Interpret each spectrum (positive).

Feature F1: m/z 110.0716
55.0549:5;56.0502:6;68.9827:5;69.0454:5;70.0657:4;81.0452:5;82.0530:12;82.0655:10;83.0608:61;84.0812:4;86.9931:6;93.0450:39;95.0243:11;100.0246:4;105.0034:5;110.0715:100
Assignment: C5H8N3+; most likely C5H7N3 as [M+H]+. No structure assigned. It comes off at 21 s.
Candidates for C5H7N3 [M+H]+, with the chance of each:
- 2-(1H-imidazol-5-yl)ethenamine, NC=Cc1cnc[nH]1: 16%
- something else: 84%
Peak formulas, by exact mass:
- 55.0549 C4H7+ (loss of CHN3)
- 56.0502 C3H6N+ (loss of C2H2N2)
- 69.0454 C3H5N2+ (loss of C2H3N)
- 70.0657 C4H8N+ (loss of CN2)
- 81.0452 C4H5N2+ (loss of CH3N)
- 83.0608 C4H7N2+ (loss of HCN)
- 93.0450 C5H5N2+ (loss of NH3)
- 110.0715 C5H8N3+ precursor

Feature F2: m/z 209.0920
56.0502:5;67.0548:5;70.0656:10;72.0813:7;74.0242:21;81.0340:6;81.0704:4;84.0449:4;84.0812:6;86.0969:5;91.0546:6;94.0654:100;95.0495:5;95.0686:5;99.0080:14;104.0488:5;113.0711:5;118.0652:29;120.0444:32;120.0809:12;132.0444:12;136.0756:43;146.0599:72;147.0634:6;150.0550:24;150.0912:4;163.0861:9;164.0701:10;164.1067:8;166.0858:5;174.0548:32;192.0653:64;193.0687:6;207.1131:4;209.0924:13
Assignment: Tentative: Kynurenine (C10H12N2O3, [M+H]+), Nc1ccccc1C(=O)CC(N)C(=O)O, or a close isomer. It comes off at 28 s.
Peak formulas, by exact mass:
- 74.0242 C2H4NO2+
- 94.0654 C6H8N+
- 99.0080 C4H3O3+
- 104.0488 C7H6N+
- 118.0652 C8H8N+ (loss of C2H5NO3)
- 120.0444 C7H6NO+ (loss of C3H7NO2)
- 132.0444 C8H6NO+ (loss of C2H7NO2)
- 136.0756 C8H10NO+ (loss of C2H3NO2)
- 146.0599 C9H8NO+ (loss of CH5NO2)
- 150.0550 C8H8NO2+ (loss of C2H5NO)
- 163.0861 C9H11N2O+ (loss of CH2O2)
- 164.0701 C9H10NO2+ (loss of CH3NO)
- 174.0548 C10H8NO2+ (loss of H2O + NH3)
- 192.0653 C10H10NO3+ (loss of NH3)
- 209.0924 C10H13N2O3+ precursor

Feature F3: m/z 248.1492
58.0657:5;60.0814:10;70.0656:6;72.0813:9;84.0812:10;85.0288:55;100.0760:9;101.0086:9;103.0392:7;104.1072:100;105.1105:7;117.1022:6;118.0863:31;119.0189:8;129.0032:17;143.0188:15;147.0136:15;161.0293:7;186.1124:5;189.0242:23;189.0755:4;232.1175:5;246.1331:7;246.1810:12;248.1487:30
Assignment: [M+H]+ of CAR 4:0;O, C11H21NO5 (rule-based lipid annotation). The places of the oxygens and of any double bond are not determined. It comes off at 21 s.
Peak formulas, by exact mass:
- 58.0657 C3H8N+
- 60.0814 C3H10N+
- 70.0656 C4H8N+
- 72.0813 C4H10N+
- 84.0812 C5H10N+
- 85.0288 C4H5O2+
- 100.0760 C5H10NO+
- 103.0392 C4H7O3+
- 104.1072 C5H14NO+
- 118.0863 C5H12NO2+
- 186.1124 C9H16NO3+ (loss of C2H6O2)
- 189.0755 C8H13O5+ (loss of C3H9N)
- 232.1175 C10H18NO5+ (loss of CH4)
- 248.1487 C11H22NO5+ precursor

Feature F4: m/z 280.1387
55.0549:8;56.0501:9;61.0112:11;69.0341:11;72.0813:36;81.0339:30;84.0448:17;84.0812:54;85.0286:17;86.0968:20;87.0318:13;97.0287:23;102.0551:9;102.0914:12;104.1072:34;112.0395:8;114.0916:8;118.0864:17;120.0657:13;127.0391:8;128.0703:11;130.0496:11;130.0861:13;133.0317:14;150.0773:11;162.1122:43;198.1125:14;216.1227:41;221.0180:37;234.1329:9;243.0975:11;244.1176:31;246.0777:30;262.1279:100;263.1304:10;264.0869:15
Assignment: C11H22NO7+; most likely C11H21NO7 as [M+H]+. No structure assigned. It comes off at 25 s.
Candidates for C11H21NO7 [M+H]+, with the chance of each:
- N-(1-Deoxy-1-fructosyl)valine, CC(C)C(NCC1(O)OC(CO)C(O)C1O)C(=O)O: 7%
- CC(C)C(N)C(=O)OCC(=O)C(O)C(O)C(O)CO: 7%
- N-(1-deoxy-fructopyranos-1-yl)-valine betaine, CC(C)C(NCC1(O)OCC(O)C(O)C1O)C(=O)O: 7%
- CC(C)C(NCC(=O)C(O)C(O)C(O)CO)C(=O)O: 6%
- CC(C)C(N)C(=O)OCC1(O)OC(CO)C(O)C1O: 3%
- something else: 70%
Peak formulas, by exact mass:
- 55.0549 C4H7+
- 56.0501 C3H6N+
- 69.0341 C4H5O+
- 72.0813 C4H10N+
- 81.0339 C5H5O+
- 84.0448 C4H6NO+
- 84.0812 C5H10N+
- 85.0286 C4H5O2+
- 86.0968 C5H12N+
- 97.0287 C5H5O2+
- 102.0551 C4H8NO2+
- 102.0914 C5H12NO+
- 104.1072 C5H14NO+
- 112.0395 C5H6NO2+
- 114.0916 C6H12NO+
- 118.0864 C5H12NO2+
- 120.0657 C4H10NO3+
- 127.0391 C6H7O3+
- 128.0703 C6H10NO2+
- 130.0496 C5H8NO3+
- 130.0861 C6H12NO2+
- 150.0773 C5H12NO4+
- 162.1122 C7H16NO3+
- 198.1125 C10H16NO3+ (loss of CH6O4)
- 216.1227 C10H18NO4+ (loss of CH2O2 + H2O)
- 234.1329 C10H20NO5+ (loss of CH2O2)
- 244.1176 C11H18NO5+ (loss of 2 H2O)
- 262.1279 C11H20NO6+ (loss of H2O)

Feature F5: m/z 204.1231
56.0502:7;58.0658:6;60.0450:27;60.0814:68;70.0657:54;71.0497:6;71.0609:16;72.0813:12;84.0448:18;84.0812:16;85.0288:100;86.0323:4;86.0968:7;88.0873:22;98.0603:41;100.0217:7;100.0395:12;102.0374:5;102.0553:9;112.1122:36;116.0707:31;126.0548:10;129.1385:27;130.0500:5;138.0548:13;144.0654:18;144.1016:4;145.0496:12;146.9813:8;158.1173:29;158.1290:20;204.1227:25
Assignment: Composition C9H18NO4+; not identified further. It comes off at 24 s.
Peak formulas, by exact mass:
- 56.0502 C3H6N+
- 58.0658 C3H8N+
- 60.0450 C2H6NO+
- 60.0814 C3H10N+
- 70.0657 C4H8N+
- 71.0497 C4H7O+
- 72.0813 C4H10N+
- 84.0448 C4H6NO+
- 84.0812 C5H10N+
- 85.0288 C4H5O2+
- 86.0968 C5H12N+
- 98.0603 C5H8NO+
- 100.0395 C4H6NO2+
- 102.0553 C4H8NO2+
- 112.1122 C7H14N+ (loss of C2H4O4)
- 116.0707 C5H10NO2+ (loss of C4H8O2)
- 126.0548 C6H8NO2+ (loss of C3H10O2)
- 130.0500 C5H8NO3+ (loss of C4H10O)
- 138.0548 C7H8NO2+ (loss of C2H10O2)
- 144.0654 C6H10NO3+ (loss of C3H8O)
- 144.1016 C7H14NO2+ (loss of C2H4O2)
- 145.0496 C6H9O4+ (loss of C3H9N)
- 158.1173 C8H16NO2+ (loss of CH2O2)
- 204.1227 C9H18NO4+ precursor

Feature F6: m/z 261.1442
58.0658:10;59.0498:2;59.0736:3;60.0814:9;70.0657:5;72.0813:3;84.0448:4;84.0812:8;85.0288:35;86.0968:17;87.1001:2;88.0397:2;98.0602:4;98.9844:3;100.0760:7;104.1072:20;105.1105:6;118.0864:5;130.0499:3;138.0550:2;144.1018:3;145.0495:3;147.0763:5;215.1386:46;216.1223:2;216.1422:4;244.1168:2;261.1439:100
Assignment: Composition C11H21N2O5+; not identified further. It comes off at 26 s.
Candidates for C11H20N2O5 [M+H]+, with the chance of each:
- gamma-Glu-Ile, CCC(C)C(NC(=O)CCC(N)C(=O)O)C(=O)O: 11%
- gamma-Glutamylleucine, CC(C)CC(NC(=O)CCC(N)C(=O)O)C(=O)O: 5%
- something else: 84%
Peak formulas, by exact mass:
- 58.0658 C3H8N+
- 59.0498 C3H7O+
- 60.0814 C3H10N+
- 70.0657 C4H8N+
- 72.0813 C4H10N+
- 84.0448 C4H6NO+
- 84.0812 C5H10N+
- 85.0288 C4H5O2+
- 86.0968 C5H12N+
- 88.0397 C3H6NO2+
- 98.0602 C5H8NO+
- 100.0760 C5H10NO+
- 104.1072 C5H14NO+
- 118.0864 C5H12NO2+
- 130.0499 C5H8NO3+
- 138.0550 C7H8NO2+
- 144.1018 C7H14NO2+
- 145.0495 C6H9O4+
- 147.0763 C5H11N2O3+
- 215.1386 C10H19N2O3+ (loss of CH2O2)
- 216.1223 C10H18NO4+ (loss of CH3NO)
- 261.1439 C11H21N2O5+ precursor

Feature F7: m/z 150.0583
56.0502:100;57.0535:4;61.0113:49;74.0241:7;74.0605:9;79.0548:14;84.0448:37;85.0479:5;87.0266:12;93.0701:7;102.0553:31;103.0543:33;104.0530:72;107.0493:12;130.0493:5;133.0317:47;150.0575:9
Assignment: Putatively Methionine (C5H11NO2S, [M+H]+): CSCCC(N)C(=O)O. It comes off at 28 s.
Peak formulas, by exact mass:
- 56.0502 C3H6N+ (loss of C2H6O2S)
- 61.0113 C2H5S+ (loss of C3H7NO2)
- 74.0241 C2H4NO2+ (loss of C3H8S)
- 74.0605 C3H8NO+ (loss of C2H4OS)
- 84.0448 C4H6NO+ (loss of CH6OS)
- 87.0266 C4H7S+ (loss of CH5NO2)
- 102.0553 C4H8NO2+ (loss of CH4S)
- 104.0530 C4H10NS+ (loss of CH2O2)
- 133.0317 C5H9O2S+ (loss of NH3)
- 150.0575 C5H12NO2S+ precursor

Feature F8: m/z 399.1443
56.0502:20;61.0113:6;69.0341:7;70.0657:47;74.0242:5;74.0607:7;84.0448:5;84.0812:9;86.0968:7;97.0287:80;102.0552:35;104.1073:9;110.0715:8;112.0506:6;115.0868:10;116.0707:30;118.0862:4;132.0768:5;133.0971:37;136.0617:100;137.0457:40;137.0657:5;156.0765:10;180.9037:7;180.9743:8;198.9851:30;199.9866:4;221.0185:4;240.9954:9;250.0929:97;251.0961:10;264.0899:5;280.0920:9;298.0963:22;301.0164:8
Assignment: Level 3: C15H23N6O5S | [M]+ | S-adenosyl-L-methionine or isomer | C1(O)C(O)C(C[S+](C)CCC(N)C(=O)O)OC1n1cnc2c(N)ncnc21. It comes off at 22 s.
Peak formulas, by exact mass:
- 56.0502 C3H6N+
- 61.0113 C2H5S+
- 69.0341 C4H5O+
- 74.0242 C2H4NO2+
- 74.0607 C3H8NO+
- 84.0448 C4H6NO+
- 97.0287 C5H5O2+
- 102.0552 C4H8NO2+
- 136.0617 C5H6N5+
- 250.0929 C10H12N5O3+
- 298.0963 C11H16N5O3S+

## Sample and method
Organism: Mus musculus
MS platform: Q Exactive Plus
Sample metadata: health: acute Chagas disease; treatment: infected, vehicle (water); time: 17 days after infection; material: liver; method: C8 column, positive mode, Q Exactive Plus; strain: C3H/HeJ
Study: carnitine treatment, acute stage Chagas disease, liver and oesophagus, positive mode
